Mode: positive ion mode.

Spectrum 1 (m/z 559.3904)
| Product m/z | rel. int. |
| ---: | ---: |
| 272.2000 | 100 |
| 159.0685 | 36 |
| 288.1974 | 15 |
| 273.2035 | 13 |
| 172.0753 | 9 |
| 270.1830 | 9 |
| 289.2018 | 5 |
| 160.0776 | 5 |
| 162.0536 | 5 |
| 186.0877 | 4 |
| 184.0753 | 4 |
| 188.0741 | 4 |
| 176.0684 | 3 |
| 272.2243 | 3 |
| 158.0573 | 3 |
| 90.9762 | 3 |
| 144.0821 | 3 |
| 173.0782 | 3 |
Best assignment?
Not annotated. tR 899 s.

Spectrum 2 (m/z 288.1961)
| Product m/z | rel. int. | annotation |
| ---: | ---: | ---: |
| 288.1959 | 100 | C18H26NO2+ (precursor) |
| 159.0676 | 40 | C10H9NO+• |
| 186.0916 | 17 | C12H12NO+ |
| 130.0653 | 16 | C9H8N+ |
| 172.0756 | 14 | C11H10NO+ |
| 158.0605 | 13 | C10H8NO+ |
| 144.0447 | 9 | C9H6NO+ |
| 162.0554 | 7 | C9H8NO2+ |
| 120.0452 | 6 | C7H6NO+ |
| 116.0497 | 5 | C8H6N+ |
| 160.0709 | 5 |  |
| 184.0764 | 4 |  |
| 187.0944 | 3 |  |
| 143.0736 | 2 |  |
| 131.0709 | 2 |  |
| 173.0804 | 2 |  |
| 270.1863 | 2 | C18H24NO+ |
| 105.0339 | 2 | C7H5O+ |
Which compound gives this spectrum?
The ion is C18H26NO2+. Likely class: Quinolines and derivatives. tR 897 s.

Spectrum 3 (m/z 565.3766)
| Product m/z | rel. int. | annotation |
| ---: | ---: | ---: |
| 294.1827 | 100 | C18H25NNaO+ |
| 295.1878 | 15 |  |
| 292.1675 | 14 | C18H23NNaO+ |
| 312.1916 | 2 |  |
| 205.8860 | 2 |  |
What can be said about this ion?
The ion is C36H50N2NaO2+. tR 898 s.

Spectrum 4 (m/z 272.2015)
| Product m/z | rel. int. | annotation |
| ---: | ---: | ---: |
| 272.2016 | 100 | C18H26NO+ (precursor) |
| 159.0680 | 67 | C10H9NO+• |
| 172.0757 | 62 | C11H10NO+ |
| 130.0651 | 23 | C9H8N+ |
| 158.0602 | 10 | C10H8NO+ |
| 160.0718 | 7 |  |
| 120.0445 | 7 | C7H6NO+ |
| 173.0796 | 6 |  |
| 186.0911 | 5 | C12H12NO+ |
| 144.0446 | 4 |  |
| 145.0522 | 4 |  |
| 185.0789 | 3 |  |
| 131.0706 | 2 |  |
| 68.0126 | 2 | C3H2NO+ |
| 184.0751 | 2 |  |
Annotation?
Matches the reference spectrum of 2-Nonylquinolin-4(1h)-One. Formula C18H25NO, ion [M+H]+, structure CCCCCCCCCc1cc(=O)c2ccccc2[nH]1. Compound class: Organoheterocyclic compounds / Quinolines and derivatives. May be an in-source fragment of scan 1. tR 899 s.

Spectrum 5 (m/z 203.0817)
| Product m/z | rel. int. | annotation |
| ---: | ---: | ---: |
| 185.0716 | 100 | C11H9N2O+ |
| 130.0649 | 35 | C9H8N+ |
| 203.0807 | 30 | C11H11N2O2+ (precursor) |
| 186.0785 | 21 | C11H10N2O+• |
| 84.9581 | 18 |  |
| 168.0661 | 13 |  |
| 65.0369 | 12 |  |
| 104.0485 | 12 |  |
| 116.0497 | 12 | C8H6N+ |
| 156.1006 | 11 |  |
| 159.1165 | 11 |  |
| 77.0388 | 11 | C6H5+ |
| 158.0591 | 11 |  |
| 120.0435 | 9 | C7H6NO+ |
| 162.9726 | 9 |  |
| 169.0442 | 9 |  |
| 130.0291 | 8 |  |
| 150.9377 | 8 |  |
What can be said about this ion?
C11H11N2O2+; most likely C11H10N2O2 as [M+H]+. No structure assigned. tR 921 s.
Possible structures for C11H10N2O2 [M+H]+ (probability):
Vasicinone, O=c1c2ccccc2nc2n1CCC2O (0.43)
something else (0.57)

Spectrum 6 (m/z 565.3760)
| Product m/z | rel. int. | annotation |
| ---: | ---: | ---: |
| 294.1828 | 100 | C18H25NNaO+ |
| 295.1865 | 20 |  |
| 292.1679 | 17 | C18H23NNaO+ |
| 293.1718 | 9 |  |
| 312.1938 | 4 |  |
| 221.0742 | 3 |  |
| 283.0501 | 2 |  |
Annotation?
The ion is C36H50N2NaO2+. tR 898 s.

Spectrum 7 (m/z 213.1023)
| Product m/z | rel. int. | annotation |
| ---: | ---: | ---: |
| 213.1028 | 100 | C13H13N2O+ (precursor) |
| 170.0836 | 60 | C11H10N2+• |
| 169.0758 | 54 | C11H9N2+ |
| 198.0792 | 38 | C12H10N2O+• |
| 155.0606 | 21 | C10H7N2+ |
| 79.0544 | 14 |  |
| 72.0808 | 13 |  |
| 132.0689 | 12 |  |
| 142.0654 | 11 | C10H8N+ |
| 144.0822 | 11 |  |
| 199.0817 | 9 |  |
| 195.0751 | 8 |  |
| 185.0470 | 5 |  |
Identity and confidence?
Tentative: Harmine (C13H12N2O, [M+H]+), COc1ccc2c(c1)[nH]c1c(C)nccc12, or a close isomer. Class: Alkaloids and derivatives > Harmala alkaloids. tR 900 s.

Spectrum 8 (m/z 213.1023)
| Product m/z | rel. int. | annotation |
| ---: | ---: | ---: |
| 213.1018 | 100 | C13H13N2O+ (precursor) |
| 169.0753 | 59 | C11H9N2+ |
| 170.0841 | 23 | C11H10N2+• |
| 198.0775 | 19 |  |
| 168.0688 | 18 | C11H8N2+• |
| 155.0667 | 12 |  |
| 118.0638 | 12 |  |
| 72.0806 | 11 |  |
| 128.0511 | 11 |  |
| 95.0871 | 9 |  |
| 104.0348 | 9 |  |
| 143.0605 | 9 | C9H7N2+ |
| 144.0838 | 9 |  |
| 156.0612 | 7 |  |
| 167.0633 | 6 |  |
| 142.0640 | 5 |  |
| 136.0588 | 5 |  |
What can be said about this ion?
C13H13N2O+; most likely C13H12N2O as [M+H]+. No structure assigned. tR 901 s.
Possible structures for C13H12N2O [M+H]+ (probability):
Harmine, COc1ccc2c(c1)[nH]c1c(C)nccc12 (0.30)
6-Methoxyharman, COc1ccc2[nH]c3c(C)nccc3c2c1 (0.12)
7-methoxy-1-methyl-2H-pyrido[3,4-b]indole, COc1ccc2c3cc[nH]c(C)c-3nc2c1 (0.05)
something else (0.53)

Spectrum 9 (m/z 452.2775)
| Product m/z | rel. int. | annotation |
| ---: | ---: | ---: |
| 311.2589 | 100 | C19H35O3+ |
| 312.2613 | 27 |  |
| 55.0536 | 22 | C4H7+ |
| 121.1005 | 15 | C9H13+ |
| 83.0863 | 10 | C6H11+ |
| 57.0318 | 10 |  |
| 149.1337 | 10 |  |
| 69.0689 | 8 |  |
| 127.0758 | 6 | C7H11O2+ |
| 129.1260 | 6 |  |
| 313.2624 | 6 |  |
| 107.0887 | 5 |  |
| 128.0650 | 5 |  |
| 103.0424 | 5 |  |
| 237.2202 | 5 |  |
| 67.0555 | 4 |  |
| 192.9381 | 4 |  |
| 140.0696 | 4 |  |
Annotation?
Fragments are those of a lysophosphatidylethanolamine. Mass fits LPE 16:1, C21H42NO7P, as [M+H]+. tR 903 s.

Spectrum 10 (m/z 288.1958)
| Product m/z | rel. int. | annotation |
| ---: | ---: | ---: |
| 288.1957 | 100 | C18H26NO2+ (precursor) |
| 159.0682 | 44 | C10H9NO+• |
| 186.0915 | 20 | C12H12NO+ |
| 172.0754 | 19 | C11H10NO+ |
| 158.0599 | 18 | C10H8NO+ |
| 130.0654 | 17 | C9H8N+ |
| 162.0555 | 8 | C9H8NO2+ |
| 160.0710 | 7 |  |
| 116.0486 | 4 | C8H6N+ |
| 146.0576 | 4 |  |
| 144.0443 | 3 | C9H6NO+ |
| 188.0708 | 3 | C11H10NO2+ |
| 120.0436 | 3 | C7H6NO+ |
| 131.0691 | 3 |  |
| 103.0547 | 2 | C8H7+ |
| 184.0768 | 2 |  |
| 89.0378 | 2 | C7H5+ |
| 70.0646 | 2 |  |
Identity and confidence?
The ion is C18H26NO2+. Likely class: Quinolines and derivatives. tR 896 s.

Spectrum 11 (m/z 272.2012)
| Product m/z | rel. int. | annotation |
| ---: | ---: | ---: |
| 272.2016 | 100 | C18H26NO+ (precursor) |
| 159.0680 | 61 | C10H9NO+• |
| 172.0758 | 56 | C11H10NO+ |
| 130.0652 | 20 | C9H8N+ |
| 158.0602 | 8 | C10H8NO+ |
| 160.0719 | 7 |  |
| 173.0797 | 6 |  |
| 120.0446 | 6 | C7H6NO+ |
| 186.0914 | 4 | C12H12NO+ |
| 144.0446 | 4 |  |
| 145.0523 | 3 |  |
| 185.0793 | 2 |  |
| 184.0753 | 2 |  |
| 131.0708 | 2 |  |
| 68.0127 | 2 | C3H2NO+ |
Identity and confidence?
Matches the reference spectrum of 2-Nonylquinolin-4(1h)-One. Formula C18H25NO, ion [M+H]+, structure CCCCCCCCCc1cc(=O)c2ccccc2[nH]1. Stereochemistry is not determined. Belongs to Organoheterocyclic compounds / Quinolines and derivatives. tR 900 s.

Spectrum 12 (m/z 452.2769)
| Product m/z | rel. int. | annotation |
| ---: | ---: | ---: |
| 311.2593 | 100 | C19H35O3+ |
| 55.0540 | 29 | C4H7+ |
| 69.0710 | 24 |  |
| 312.2600 | 19 |  |
| 98.9838 | 14 | H4O4P+ |
| 328.9967 | 13 |  |
| 179.0042 | 12 |  |
| 106.0811 | 11 |  |
| 80.9456 | 11 |  |
| 83.0856 | 11 | C6H11+ |
| 155.0095 | 10 |  |
| 137.1321 | 10 | C10H17+ |
| 194.1153 | 10 |  |
| 157.0455 | 10 |  |
| 175.0382 | 9 | C10H7O3+ |
| 146.0560 | 9 |  |
| 275.0156 | 9 |  |
| 215.8667 | 8 |  |
Which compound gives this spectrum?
lysophosphatidylethanolamine; LPE 16:1; C21H42NO7P; [M+H]+. tR 921 s.

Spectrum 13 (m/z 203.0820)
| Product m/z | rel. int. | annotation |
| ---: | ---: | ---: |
| 185.0709 | 100 | C11H9N2O+ |
| 203.0818 | 21 | C11H11N2O2+ (precursor) |
| 105.0440 | 15 | C6H5N2+ |
| 167.0597 | 15 | C11H7N2+ |
| 162.9774 | 10 |  |
| 77.0384 | 9 | C6H5+ |
| 54.0361 | 9 |  |
| 114.0353 | 9 |  |
| 81.0678 | 9 |  |
| 130.0637 | 9 |  |
| 186.0762 | 8 |  |
| 119.0363 | 7 |  |
| 184.0637 | 7 |  |
| 89.0387 | 7 | C7H5+ |
| 84.9603 | 7 |  |
| 155.0601 | 6 | C10H7N2+ |
| 90.0340 | 6 |  |
| 103.0538 | 6 | C8H7+ |
What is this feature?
Tentative: Vasicinone (C11H10N2O2, [M+H]+), O=c1c2ccccc2nc2n1CCC2O, or a close isomer. Belongs to Organoheterocyclic compounds / Diazanaphthalenes. tR 895 s.

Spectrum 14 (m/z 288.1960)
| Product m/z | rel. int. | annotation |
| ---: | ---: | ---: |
| 288.1962 | 100 | C18H26NO2+ (precursor) |
| 159.0682 | 42 | C10H9NO+• |
| 186.0916 | 20 | C12H12NO+ |
| 130.0656 | 18 | C9H8N+ |
| 158.0607 | 18 | C10H8NO+ |
| 172.0758 | 17 | C11H10NO+ |
| 144.0443 | 9 | C9H6NO+ |
| 162.0556 | 7 | C9H8NO2+ |
| 120.0449 | 4 | C7H6NO+ |
| 184.0750 | 3 |  |
| 116.0497 | 3 | C8H6N+ |
| 160.0714 | 3 |  |
| 145.0499 | 3 |  |
| 173.0799 | 2 |  |
| 131.0696 | 2 |  |
| 270.1870 | 2 |  |
| 77.0378 | 2 |  |
| 143.0732 | 2 |  |
Identity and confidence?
Level 3: related to the [M+H]+ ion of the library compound, CCCCCCCCCc1c(C)c(O)c2ccccc2[n+]1[O-], with -CH2 (-14.0157 Da). So [M+H]+ of C18H25NO2. Most simply one CH2 fewer (demethylated form or lower homolog), position undetermined. The formula is firmer than the structure. tR 899 s.

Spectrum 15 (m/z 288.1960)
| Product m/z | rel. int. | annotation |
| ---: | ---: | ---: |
| 288.1968 | 100 | C18H26NO2+ (precursor) |
| 159.0683 | 38 | C10H9NO+• |
| 186.0903 | 30 |  |
| 130.0659 | 20 | C9H8N+ |
| 158.0596 | 16 | C10H8NO+ |
| 172.0753 | 14 | C11H10NO+ |
| 162.0550 | 8 | C9H8NO2+ |
| 160.0727 | 7 |  |
| 144.0452 | 6 | C9H6NO+ |
| 120.0468 | 5 |  |
| 90.9761 | 4 |  |
| 175.0632 | 3 |  |
| 91.0554 | 3 |  |
| 260.1995 | 3 |  |
| 163.0631 | 3 |  |
| 93.0579 | 3 |  |
| 53.0370 | 3 |  |
| 131.0689 | 3 |  |
Best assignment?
The ion is C18H26NO2+. Likely class: Quinolines and derivatives. tR 896 s.

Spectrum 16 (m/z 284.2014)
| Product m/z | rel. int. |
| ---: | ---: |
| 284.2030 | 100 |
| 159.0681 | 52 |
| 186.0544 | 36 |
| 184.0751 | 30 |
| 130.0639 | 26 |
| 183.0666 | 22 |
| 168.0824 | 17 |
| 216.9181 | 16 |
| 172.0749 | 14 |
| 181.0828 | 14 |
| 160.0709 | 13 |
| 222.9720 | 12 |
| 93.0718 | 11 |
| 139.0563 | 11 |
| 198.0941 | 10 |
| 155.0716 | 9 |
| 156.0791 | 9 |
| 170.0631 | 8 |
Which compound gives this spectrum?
No confident match or formula. tR 916 s.

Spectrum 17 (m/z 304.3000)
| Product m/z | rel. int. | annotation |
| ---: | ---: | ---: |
| 91.0538 | 100 | C7H7+ |
| 304.3015 | 53 | C21H38N+ (precursor) |
| 58.0643 | 37 | C3H8N+ |
| 212.2368 | 15 | C14H30N+ |
| 92.0570 | 13 |  |
| 149.1428 | 12 |  |
| 67.0528 | 9 |  |
| 126.1354 | 9 |  |
| 57.0683 | 9 |  |
| 105.0693 | 8 | C8H9+ |
| 213.2398 | 6 |  |
| 165.0518 | 6 |  |
| 80.9470 | 6 |  |
| 159.0668 | 5 |  |
| 131.0737 | 5 |  |
Identity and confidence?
Benzododecinium, CCCCCCCCCCCC[N+](C)(C)Cc1ccccc1 or a close isomer (C21H38N, [M]+). Likely class: Benzene and substituted derivatives. tR 917 s.
Possible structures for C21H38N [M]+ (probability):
Benzododecinium, CCCCCCCCCCCC[N+](C)(C)Cc1ccccc1 (0.94)
something else (0.06)

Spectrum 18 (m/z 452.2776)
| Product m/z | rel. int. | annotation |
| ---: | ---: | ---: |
| 311.2588 | 100 | C19H35O3+ |
| 312.2624 | 33 |  |
| 69.0695 | 26 | C5H9+ |
| 55.0542 | 17 | C4H7+ |
| 57.0328 | 16 | C3H5O+ |
| 135.1165 | 13 | C10H15+ |
| 83.0849 | 11 | C6H11+ |
| 93.0707 | 8 | C7H9+ |
| 81.0699 | 8 | C6H9+ |
| 95.0860 | 7 | C7H11+ |
| 111.1160 | 7 | C8H15+ |
| 121.1021 | 7 | C9H13+ |
| 281.2651 | 6 |  |
| 69.0321 | 5 |  |
| 88.0446 | 5 |  |
| 137.1301 | 4 |  |
| 100.0749 | 4 | C5H10NO+ |
| 149.1350 | 4 |  |
Which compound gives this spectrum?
Fragments are those of a lysophosphatidylethanolamine. Mass fits LPE 16:1, C21H42NO7P, as [M+H]+. tR 904 s.

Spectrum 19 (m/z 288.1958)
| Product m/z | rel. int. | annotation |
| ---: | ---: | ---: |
| 288.1966 | 100 | C18H26NO2+ (precursor) |
| 159.0680 | 29 | C10H9NO+• |
| 186.0915 | 12 | C12H12NO+ |
| 158.0603 | 10 | C10H8NO+ |
| 130.0654 | 10 | C9H8N+ |
| 172.0756 | 7 | C11H10NO+ |
| 162.0552 | 5 | C9H8NO2+ |
| 160.0709 | 4 |  |
| 144.0435 | 4 | C9H6NO+ |
| 116.0504 | 2 | C8H6N+ |
| 120.0444 | 2 | C7H6NO+ |
| 131.0693 | 1 |  |
| 146.0602 | 1 | C9H8NO+ |
| 173.0811 | 1 |  |
| 145.0509 | 1 |  |
| 187.0946 | 1 |  |
| 214.1217 | 1 |  |
| 175.0619 | 1 |  |
Annotation?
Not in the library, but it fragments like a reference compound (CCCCCCCCCc1c(C)c(O)c2ccccc2[n+]1[O-]) offset by -14.0157 = -CH2. Ion C18H26NO2+, neutral C18H25NO2. Suggests one CH2 fewer (demethylated form or lower homolog). The scaffold is a hypothesis. tR 898 s.

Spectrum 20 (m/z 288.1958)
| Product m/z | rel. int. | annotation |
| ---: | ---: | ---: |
| 288.1962 | 100 | C18H26NO2+ (precursor) |
| 159.0683 | 19 | C10H9NO+• |
| 130.0645 | 13 | C9H8N+ |
| 172.0755 | 13 | C11H10NO+ |
| 90.9762 | 11 |  |
| 175.0649 | 10 |  |
| 146.0611 | 9 | C9H8NO+ |
| 158.0608 | 8 | C10H8NO+ |
| 59.0493 | 8 | C3H7O+ |
| 147.0689 | 7 | C9H9NO+• |
| 175.0774 | 7 |  |
| 83.0616 | 7 |  |
| 99.0463 | 7 |  |
| 110.0721 | 7 |  |
| 133.0537 | 6 |  |
| 145.0522 | 6 | C9H7NO+• |
| 152.9561 | 6 |  |
| 186.0897 | 6 |  |
What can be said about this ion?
The ion is C18H26NO2+. tR 911 s.

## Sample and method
Organism or sample type: Pseudomonas aeruginosa
Acquired on: timsTOF Pro
Preparation in this study: Cell pellets extracted in methanol with internal standards, dried, resuspended in 50% acetonitrile with 0.1% formic acid; reversed-phase C18 UHPLC on a Bruker timsTOF Pro, ESI positive.
Sample metadata: method: reversed-phase C18 LC-MS, ESI positive, timsTOF Pro; extract: methanol; medium: LB medium; time: grown to OD600 about 2; material: bacterial cell pellet; strain: isolate Psae1439
Project: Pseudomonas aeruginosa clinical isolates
